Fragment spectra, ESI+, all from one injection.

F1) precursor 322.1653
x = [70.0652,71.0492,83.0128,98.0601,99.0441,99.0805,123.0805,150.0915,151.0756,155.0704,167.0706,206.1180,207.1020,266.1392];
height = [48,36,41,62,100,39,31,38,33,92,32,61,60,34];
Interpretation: The ion is C17H24NO5+. Confidence 0.95. RT = 5.5 min.
Peaks:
- 70.0652 C4H8N+
- 71.0492 C4H7O+
- 83.0128 C4H3O2+
- 98.0601 C5H8NO+
- 99.0441 C5H7O2+
- 99.0805 C6H11O+
- 123.0805 C8H11O+
- 150.0915 C9H12NO+
- 151.0756 C9H11O2+
- 155.0704 C8H11O3+
- 167.0706 C9H11O3+
- 206.1180 C12H16NO2+
- 207.1020 C12H15O3+
- 266.1392 C14H20NO4+ (loss of C3H4O)

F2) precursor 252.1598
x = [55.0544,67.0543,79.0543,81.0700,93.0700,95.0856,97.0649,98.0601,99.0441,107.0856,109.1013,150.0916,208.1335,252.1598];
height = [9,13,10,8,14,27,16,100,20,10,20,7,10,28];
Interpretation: The ion is C14H22NO3+. Confidence 0.99. RT = 5.8 min.
Peaks:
- 55.0544 C4H7+
- 67.0543 C5H7+
- 79.0543 C6H7+
- 81.0700 C6H9+
- 93.0700 C7H9+
- 95.0856 C7H11+
- 97.0649 C6H9O+
- 98.0601 C5H8NO+
- 99.0441 C5H7O2+
- 107.0856 C8H11+
- 109.1013 C8H13+
- 150.0916 C9H12NO+
- 208.1335 C12H18NO2+ (loss of C2H4O)
- 252.1598 C14H22NO3+ precursor

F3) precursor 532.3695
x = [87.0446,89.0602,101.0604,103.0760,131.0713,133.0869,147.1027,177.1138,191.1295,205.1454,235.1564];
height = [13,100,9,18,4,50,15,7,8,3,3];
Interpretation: Likely formula C24H50O11 ([M+NH4]+, ion C24H54NO11+). Confidence 0.97. RT = 5.4 min.
Structure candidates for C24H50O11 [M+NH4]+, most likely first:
- COCCOCCOCCOCCOCCOCCOCCOCCOCCOCCOC(C)C (0.11)
- none of these (0.89)
Peaks:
- 87.0446 C4H7O2+
- 89.0602 C4H9O2+
- 101.0604 C5H9O2+
- 103.0760 C5H11O2+

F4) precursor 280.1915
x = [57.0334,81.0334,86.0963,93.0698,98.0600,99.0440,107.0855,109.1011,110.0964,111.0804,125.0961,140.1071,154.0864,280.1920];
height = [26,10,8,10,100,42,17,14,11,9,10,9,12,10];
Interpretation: The ion is C16H26NO3+. Confidence 0.99. RT = 5.4 min.
Peaks:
- 57.0334 C3H5O+
- 81.0334 C5H5O+
- 86.0963 C5H12N+
- 93.0698 C7H9+
- 98.0600 C5H8NO+
- 99.0440 C5H7O2+
- 107.0855 C8H11+
- 109.1011 C8H13+
- 110.0964 C7H12N+
- 111.0804 C7H11O+
- 125.0961 C8H13O+
- 140.1071 C8H14NO+
- 154.0864 C8H12NO2+
- 280.1920 C16H26NO3+ precursor

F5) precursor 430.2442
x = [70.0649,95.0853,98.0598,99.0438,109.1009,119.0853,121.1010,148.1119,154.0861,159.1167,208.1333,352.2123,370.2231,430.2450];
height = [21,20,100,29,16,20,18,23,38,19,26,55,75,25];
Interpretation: Best ion formula, uncertain: C21H36NO8+. Confidence 0.83. RT = 5.7 min.
Peaks:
- 70.0649 C4H8N+
- 95.0853 C7H11+
- 98.0598 C5H8NO+
- 99.0438 C5H7O2+
- 109.1009 C8H13+
- 119.0853 C9H11+
- 121.1010 C9H13+
- 148.1119 C10H14N+
- 154.0861 C8H12NO2+
- 159.1167 C12H15+
- 208.1333 C12H18NO2+
- 352.2123 C19H30NO5+ (loss of C2H6O3)
- 370.2231 C19H32NO6+ (loss of C2H4O2)
- 430.2450 C21H36NO8+ precursor

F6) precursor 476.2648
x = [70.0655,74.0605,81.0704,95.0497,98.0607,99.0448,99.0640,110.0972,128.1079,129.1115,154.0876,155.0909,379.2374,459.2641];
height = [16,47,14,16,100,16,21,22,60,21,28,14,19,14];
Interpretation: The ion is C26H38NO7+. Confidence 0.98. RT = 5.6 min.
Peaks:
- 70.0655 C4H8N+
- 74.0605 C3H8NO+
- 81.0704 C6H9+
- 95.0497 C6H7O+
- 98.0607 C5H8NO+
- 99.0448 C5H7O2+
- 110.0972 C7H12N+
- 128.1079 C7H14NO+

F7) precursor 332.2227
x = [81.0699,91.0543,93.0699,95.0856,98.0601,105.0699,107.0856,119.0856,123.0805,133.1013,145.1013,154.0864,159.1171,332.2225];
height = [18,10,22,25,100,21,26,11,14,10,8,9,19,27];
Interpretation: The ion is C20H30NO3+. Confidence 1.00. RT = 5.7 min.
Peaks:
- 81.0699 C6H9+
- 91.0543 C7H7+
- 93.0699 C7H9+
- 95.0856 C7H11+
- 98.0601 C5H8NO+
- 105.0699 C8H9+
- 107.0856 C8H11+
- 119.0856 C9H11+
- 123.0805 C8H11O+
- 145.1013 C11H13+
- 154.0864 C8H12NO2+
- 159.1171 C12H15+
- 332.2225 C20H30NO3+ precursor

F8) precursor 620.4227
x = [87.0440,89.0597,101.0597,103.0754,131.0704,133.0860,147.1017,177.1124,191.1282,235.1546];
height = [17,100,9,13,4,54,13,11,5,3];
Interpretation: Likely formula C28H58O13 ([M+NH4]+, ion C28H62NO13+). Confidence 0.97. RT = 5.7 min.
Peaks:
- 87.0440 C4H7O2+
- 89.0597 C4H9O2+
- 101.0597 C5H9O2+
- 103.0754 C5H11O2+
- 147.1017 C7H15O3+
- 177.1124 C8H17O4+
- 191.1282 C9H19O4+

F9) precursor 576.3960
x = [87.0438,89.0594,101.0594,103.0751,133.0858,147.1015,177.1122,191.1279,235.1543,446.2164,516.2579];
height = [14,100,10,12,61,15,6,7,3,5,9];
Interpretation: Likely formula C26H54O12 ([M+NH4]+, ion C26H58NO12+). Confidence 0.96. RT = 5.6 min.
Structure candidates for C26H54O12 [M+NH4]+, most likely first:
- COCCOCCOCCOCCOCCOCCOCCOCCOCCOCCOCCOC(C)C (0.21)
- CCCOCCOCCOCCOCCOCCOCCOCCOCCOCCOCCOCCOC (0.09)
- CCCOCCOCCOCCOCC(COCCOCCOCCOC)OCCOCCOCCOC (0.04)
- none of these (0.66)
Peaks:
- 87.0438 C4H7O2+
- 89.0594 C4H9O2+
- 101.0594 C5H9O2+
- 103.0751 C5H11O2+
- 147.1015 C7H15O3+
- 177.1122 C8H17O4+
- 191.1279 C9H19O4+

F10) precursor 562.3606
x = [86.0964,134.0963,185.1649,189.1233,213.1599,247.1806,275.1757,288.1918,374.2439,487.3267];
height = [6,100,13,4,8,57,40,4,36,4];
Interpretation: Likely formula C29H47N5O6 ([M+H]+, ion C29H48N5O6+). Confidence 0.96. RT = 5.8 min.
Peaks:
- 86.0964 C5H12N+
- 134.0963 C9H12N+
- 185.1649 C10H21N2O+
- 189.1233 C8H17N2O3+
- 213.1599 C11H21N2O2+
- 247.1806 C15H23N2O+
- 275.1757 C16H23N2O2+
- 374.2439 C21H32N3O3+
- 487.3267 C27H43N4O4+ (loss of C2H5NO2)

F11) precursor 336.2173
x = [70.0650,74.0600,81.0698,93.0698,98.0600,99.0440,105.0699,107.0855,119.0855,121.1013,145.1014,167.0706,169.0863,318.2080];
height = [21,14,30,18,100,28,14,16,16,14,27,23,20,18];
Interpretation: Likely formula C19H29NO4 ([M+H]+, ion C19H30NO4+). Confidence 0.73. RT = 5.6 min.
Peaks:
- 70.0650 C4H8N+
- 74.0600 C3H8NO+
- 81.0698 C6H9+
- 93.0698 C7H9+
- 98.0600 C5H8NO+
- 99.0440 C5H7O2+
- 105.0699 C8H9+
- 107.0855 C8H11+
- 119.0855 C9H11+
- 121.1013 C9H13+
- 145.1014 C11H13+
- 167.0706 C9H11O3+
- 169.0863 C9H13O3+
- 318.2080 C19H28NO3+ (loss of H2O)

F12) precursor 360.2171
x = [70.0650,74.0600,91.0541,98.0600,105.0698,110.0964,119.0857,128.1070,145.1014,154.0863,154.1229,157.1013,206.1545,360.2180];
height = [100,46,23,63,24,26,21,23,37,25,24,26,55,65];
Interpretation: Best ion formula, uncertain: C21H30NO4+. Confidence 0.81. RT = 5.6 min.
Peaks:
- 70.0650 C4H8N+
- 74.0600 C3H8NO+
- 91.0541 C7H7+
- 98.0600 C5H8NO+
- 105.0698 C8H9+
- 110.0964 C7H12N+
- 119.0857 C9H11+
- 128.1070 C7H14NO+
- 145.1014 C11H13+
- 154.0863 C8H12NO2+
- 154.1229 C9H16NO+
- 157.1013 C12H13+
- 206.1545 C13H20NO+
- 360.2180 C21H30NO4+ precursor

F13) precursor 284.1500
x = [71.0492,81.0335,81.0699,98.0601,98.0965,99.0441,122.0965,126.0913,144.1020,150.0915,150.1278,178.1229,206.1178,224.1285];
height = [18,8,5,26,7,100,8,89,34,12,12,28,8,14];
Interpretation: The ion is C14H22NO5+. Confidence 0.94. RT = 5.5 min.
Peaks:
- 71.0492 C4H7O+
- 81.0335 C5H5O+
- 81.0699 C6H9+
- 98.0601 C5H8NO+
- 98.0965 C6H12N+
- 99.0441 C5H7O2+
- 122.0965 C8H12N+
- 126.0913 C7H12NO+
- 144.1020 C7H14NO2+
- 150.0915 C9H12NO+
- 150.1278 C10H16N+
- 178.1229 C11H16NO+
- 206.1178 C12H16NO2+ (loss of C2H6O3)
- 224.1285 C12H18NO3+ (loss of C2H4O2)

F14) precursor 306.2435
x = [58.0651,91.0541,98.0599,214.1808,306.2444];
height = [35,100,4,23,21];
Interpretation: The ion is C19H32NO2+. Confidence 1.00. RT = 5.8 min.
Peaks:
- 58.0651 C3H8N+
- 91.0541 C7H7+
- 214.1808 C12H24NO2+ (loss of C7H8)
- 306.2444 C19H32NO2+ precursor

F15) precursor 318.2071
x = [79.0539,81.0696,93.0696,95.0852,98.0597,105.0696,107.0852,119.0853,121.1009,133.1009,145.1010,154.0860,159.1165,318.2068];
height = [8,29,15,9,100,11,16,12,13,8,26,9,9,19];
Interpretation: The ion is C19H28NO3+. Confidence 0.99. Possibly an in-source product of F11. RT = 5.7 min.
Peaks:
- 79.0539 C6H7+
- 81.0696 C6H9+
- 93.0696 C7H9+
- 95.0852 C7H11+
- 98.0597 C5H8NO+
- 105.0696 C8H9+
- 107.0852 C8H11+
- 119.0853 C9H11+
- 121.1009 C9H13+
- 145.1010 C11H13+
- 154.0860 C8H12NO2+
- 159.1165 C12H15+
- 318.2068 C19H28NO3+ precursor

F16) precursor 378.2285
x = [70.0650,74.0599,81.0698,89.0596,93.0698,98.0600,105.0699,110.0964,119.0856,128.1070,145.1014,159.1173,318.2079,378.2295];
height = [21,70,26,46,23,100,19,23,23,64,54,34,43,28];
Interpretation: The ion is C21H32NO5+. Confidence 0.99. RT = 5.6 min.
Peaks:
- 70.0650 C4H8N+
- 74.0599 C3H8NO+
- 81.0698 C6H9+
- 93.0698 C7H9+
- 98.0600 C5H8NO+
- 105.0699 C8H9+
- 110.0964 C7H12N+
- 119.0856 C9H11+
- 128.1070 C7H14NO+
- 145.1014 C11H13+
- 159.1173 C12H15+
- 318.2079 C19H28NO3+ (loss of C2H4O2)
- 378.2295 C21H32NO5+ precursor

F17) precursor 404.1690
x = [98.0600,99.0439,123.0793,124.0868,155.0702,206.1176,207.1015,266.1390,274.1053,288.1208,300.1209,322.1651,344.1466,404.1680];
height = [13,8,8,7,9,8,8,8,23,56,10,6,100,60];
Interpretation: Likely formula C19H27NO7 ([M+Na]+, ion C19H27NNaO7+). Confidence 0.94. RT = 5.5 min.
Peaks:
- 98.0600 C5H8NO+
- 99.0439 C5H7O2+
- 155.0702 C8H11O3+
- 206.1176 C12H16NO2+
- 207.1015 C12H15O3+
- 266.1390 C14H20NO4+
- 274.1053 C13H17NNaO4+
- 288.1208 C14H19NNaO4+
- 300.1209 C15H19NNaO4+
- 322.1651 C17H24NO5+ (loss of C2H3NaO2)
- 344.1466 C17H23NNaO5+ (loss of C2H4O2)
- 404.1680 C19H27NNaO7+ precursor

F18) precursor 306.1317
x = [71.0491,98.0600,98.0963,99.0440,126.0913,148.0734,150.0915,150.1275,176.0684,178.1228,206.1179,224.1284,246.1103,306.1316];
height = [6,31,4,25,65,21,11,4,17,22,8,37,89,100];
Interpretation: Likely formula C14H21NO5 ([M+Na]+, ion C14H21NNaO5+). Confidence 0.93. RT = 5.5 min.
Peaks:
- 71.0491 C4H7O+
- 98.0600 C5H8NO+
- 98.0963 C6H12N+
- 99.0440 C5H7O2+
- 126.0913 C7H12NO+
- 148.0734 C7H11NNaO+
- 150.0915 C9H12NO+
- 150.1275 C10H16N+
- 176.0684 C8H11NNaO2+
- 178.1228 C11H16NO+
- 206.1179 C12H16NO2+
- 224.1284 C12H18NO3+ (loss of C2H3NaO2)
- 246.1103 C12H17NNaO3+ (loss of C2H4O2)
- 306.1316 C14H21NNaO5+ precursor

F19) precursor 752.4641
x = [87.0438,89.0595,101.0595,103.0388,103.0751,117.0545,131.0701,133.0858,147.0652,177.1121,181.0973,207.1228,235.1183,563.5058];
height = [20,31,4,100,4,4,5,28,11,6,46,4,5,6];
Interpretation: Likely formula C33H66O17 ([M+NH4]+, ion C33H70NO17+). Confidence 0.97. RT = 5.8 min.
Peaks:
- 87.0438 C4H7O2+
- 89.0595 C4H9O2+
- 103.0388 C4H7O3+
- 131.0701 C6H11O3+
- 147.0652 C6H11O4+
- 177.1121 C8H17O4+
- 235.1183 C10H19O6+

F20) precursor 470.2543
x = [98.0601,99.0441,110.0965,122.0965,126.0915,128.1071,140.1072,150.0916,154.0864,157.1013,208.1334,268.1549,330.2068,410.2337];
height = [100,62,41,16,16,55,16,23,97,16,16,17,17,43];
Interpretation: The ion is C27H36NO6+. Confidence 0.99. RT = 5.7 min.
Peaks:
- 98.0601 C5H8NO+
- 99.0441 C5H7O2+
- 110.0965 C7H12N+
- 122.0965 C8H12N+
- 126.0915 C7H12NO+
- 128.1071 C7H14NO+
- 140.1072 C8H14NO+
- 150.0916 C9H12NO+
- 154.0864 C8H12NO2+
- 157.1013 C12H13+
- 208.1334 C12H18NO2+
- 268.1549 C14H22NO4+
- 330.2068 C20H28NO3+
- 410.2337 C25H32NO4+ (loss of C2H4O2)

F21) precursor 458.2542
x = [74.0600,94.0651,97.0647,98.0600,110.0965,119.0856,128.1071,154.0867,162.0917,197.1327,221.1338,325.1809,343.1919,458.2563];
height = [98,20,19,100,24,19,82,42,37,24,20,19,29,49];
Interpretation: Best ion formula, uncertain: C26H36NO6+. Confidence 0.58. RT = 5.6 min.
Peaks:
- 74.0600 C3H8NO+
- 94.0651 C6H8N+
- 97.0647 C6H9O+
- 98.0600 C5H8NO+
- 110.0965 C7H12N+
- 119.0856 C9H11+
- 128.1071 C7H14NO+
- 154.0867 C8H12NO2+
- 162.0917 C10H12NO+
- 197.1327 C15H17+
- 325.1809 C21H25O3+
- 343.1919 C21H27O4+
- 458.2563 C26H36NO6+ precursor

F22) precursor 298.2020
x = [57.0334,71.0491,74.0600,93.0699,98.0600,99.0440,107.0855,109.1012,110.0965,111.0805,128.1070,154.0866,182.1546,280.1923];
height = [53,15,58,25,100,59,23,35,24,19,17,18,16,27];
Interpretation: Likely formula C16H27NO4 ([M+H]+, ion C16H28NO4+). Confidence 0.88. RT = 5.6 min.
Peaks:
- 57.0334 C3H5O+
- 71.0491 C4H7O+
- 74.0600 C3H8NO+
- 93.0699 C7H9+
- 98.0600 C5H8NO+
- 99.0440 C5H7O2+
- 107.0855 C8H11+
- 109.1012 C8H13+
- 110.0965 C7H12N+
- 111.0805 C7H11O+
- 128.1070 C7H14NO+
- 154.0866 C8H12NO2+
- 182.1546 C11H20NO+

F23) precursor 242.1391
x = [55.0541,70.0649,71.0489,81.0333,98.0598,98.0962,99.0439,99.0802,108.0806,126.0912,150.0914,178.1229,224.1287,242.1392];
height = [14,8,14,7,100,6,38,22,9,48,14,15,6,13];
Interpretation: Likely formula C12H19NO4 ([M+H]+, ion C12H20NO4+). Confidence 0.89. RT = 5.4 min.
Peaks:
- 55.0541 C4H7+
- 70.0649 C4H8N+
- 71.0489 C4H7O+
- 81.0333 C5H5O+
- 98.0598 C5H8NO+
- 98.0962 C6H12N+
- 99.0439 C5H7O2+
- 99.0802 C6H11O+
- 108.0806 C7H10N+
- 126.0912 C7H12NO+
- 150.0914 C9H12NO+ (loss of C3H8O3)
- 178.1229 C11H16NO+ (loss of CH2O2 + H2O)
- 224.1287 C12H18NO3+ (loss of H2O)
- 242.1392 C12H20NO4+ precursor

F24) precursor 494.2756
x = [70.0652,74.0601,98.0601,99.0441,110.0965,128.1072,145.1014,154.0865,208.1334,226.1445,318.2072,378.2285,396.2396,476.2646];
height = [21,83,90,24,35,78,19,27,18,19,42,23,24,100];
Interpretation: The ion is C26H40NO8+. Confidence 1.00. RT = 5.6 min.
Peaks:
- 70.0652 C4H8N+
- 74.0601 C3H8NO+
- 98.0601 C5H8NO+
- 99.0441 C5H7O2+
- 110.0965 C7H12N+
- 128.1072 C7H14NO+
- 145.1014 C11H13+
- 154.0865 C8H12NO2+
- 208.1334 C12H18NO2+
- 226.1445 C12H20NO3+
- 318.2072 C19H28NO3+
- 378.2285 C21H32NO5+
- 396.2396 C21H34NO6+ (loss of C5H6O2)
- 476.2646 C26H38NO7+ (loss of H2O)

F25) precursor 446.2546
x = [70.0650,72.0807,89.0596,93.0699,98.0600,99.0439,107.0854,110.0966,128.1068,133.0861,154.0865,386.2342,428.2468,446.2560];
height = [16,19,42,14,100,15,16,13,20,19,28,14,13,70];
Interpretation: The ion is C25H36NO6+. Confidence 0.99. RT = 5.7 min.
Peaks:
- 70.0650 C4H8N+
- 72.0807 C4H10N+
- 93.0699 C7H9+
- 98.0600 C5H8NO+
- 99.0439 C5H7O2+
- 107.0854 C8H11+
- 110.0966 C7H12N+
- 128.1068 C7H14NO+
- 154.0865 C8H12NO2+
- 386.2342 C23H32NO4+ (loss of C2H4O2)
- 446.2560 C25H36NO6+ precursor

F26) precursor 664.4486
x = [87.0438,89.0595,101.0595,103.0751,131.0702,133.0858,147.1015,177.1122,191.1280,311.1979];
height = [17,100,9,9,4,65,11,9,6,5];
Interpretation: Likely formula C30H62O14 ([M+NH4]+, ion C30H66NO14+). Confidence 0.96. RT = 5.8 min.
Peaks:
- 87.0438 C4H7O2+
- 89.0595 C4H9O2+
- 101.0595 C5H9O2+
- 103.0751 C5H11O2+
- 147.1015 C7H15O3+
- 177.1122 C8H17O4+
- 191.1280 C9H19O4+

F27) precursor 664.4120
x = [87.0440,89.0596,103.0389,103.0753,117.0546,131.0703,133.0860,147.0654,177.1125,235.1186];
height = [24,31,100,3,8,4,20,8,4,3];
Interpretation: Likely formula C29H58O15 ([M+NH4]+, ion C29H62NO15+). Confidence 0.99. RT = 5.5 min.
Peaks:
- 87.0440 C4H7O2+
- 89.0596 C4H9O2+
- 103.0389 C4H7O3+
- 117.0546 C5H9O3+
- 131.0703 C6H11O3+
- 147.0654 C6H11O4+

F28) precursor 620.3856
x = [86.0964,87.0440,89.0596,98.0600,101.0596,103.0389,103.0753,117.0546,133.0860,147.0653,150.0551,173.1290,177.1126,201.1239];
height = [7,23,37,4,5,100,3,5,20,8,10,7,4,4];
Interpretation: Likely formula C27H54O14 ([M+NH4]+, ion C27H58NO14+). Confidence 0.96. RT = 5.5 min.
Peaks:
- 87.0440 C4H7O2+
- 89.0596 C4H9O2+
- 101.0596 C5H9O2+
- 103.0389 C4H7O3+
- 117.0546 C5H9O3+
- 147.0653 C6H11O4+
- 150.0551 C8H8NO2+

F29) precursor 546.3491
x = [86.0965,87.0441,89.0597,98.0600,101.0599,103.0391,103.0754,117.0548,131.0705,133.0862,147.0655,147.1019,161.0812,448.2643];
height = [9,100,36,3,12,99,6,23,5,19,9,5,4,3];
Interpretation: Likely formula C24H48O12 ([M+NH4]+, ion C24H52NO12+). Class: Carboxylic acids and derivatives. Confidence 0.99. RT = 5.6 min.
Peaks:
- 87.0441 C4H7O2+
- 89.0597 C4H9O2+
- 101.0599 C5H9O2+
- 103.0391 C4H7O3+
- 103.0754 C5H11O2+
- 117.0548 C5H9O3+
- 131.0705 C6H11O3+
- 147.0655 C6H11O4+
- 147.1019 C7H15O3+
- 161.0812 C7H13O4+

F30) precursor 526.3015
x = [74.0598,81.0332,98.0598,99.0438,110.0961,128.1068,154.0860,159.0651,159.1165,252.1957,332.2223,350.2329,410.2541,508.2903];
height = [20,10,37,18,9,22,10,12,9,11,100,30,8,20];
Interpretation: The ion is C27H44NO9+. Confidence 1.00. RT = 5.7 min.
Peaks:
- 74.0598 C3H8NO+
- 81.0332 C5H5O+
- 98.0598 C5H8NO+
- 99.0438 C5H7O2+
- 110.0961 C7H12N+
- 128.1068 C7H14NO+
- 154.0860 C8H12NO2+
- 159.0651 C7H11O4+
- 159.1165 C12H15+
- 252.1957 C15H26NO2+
- 332.2223 C20H30NO3+
- 350.2329 C20H32NO4+
- 410.2541 C22H36NO6+
- 508.2903 C27H42NO8+ (loss of H2O)

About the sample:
Source: Burkholderia
MS platform: Orbitrap ID-X
Preparation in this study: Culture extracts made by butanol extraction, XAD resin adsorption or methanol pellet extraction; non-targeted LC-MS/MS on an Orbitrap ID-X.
Extract: XAD resin
Method: Orbitrap ID-X LC-MS/MS
Data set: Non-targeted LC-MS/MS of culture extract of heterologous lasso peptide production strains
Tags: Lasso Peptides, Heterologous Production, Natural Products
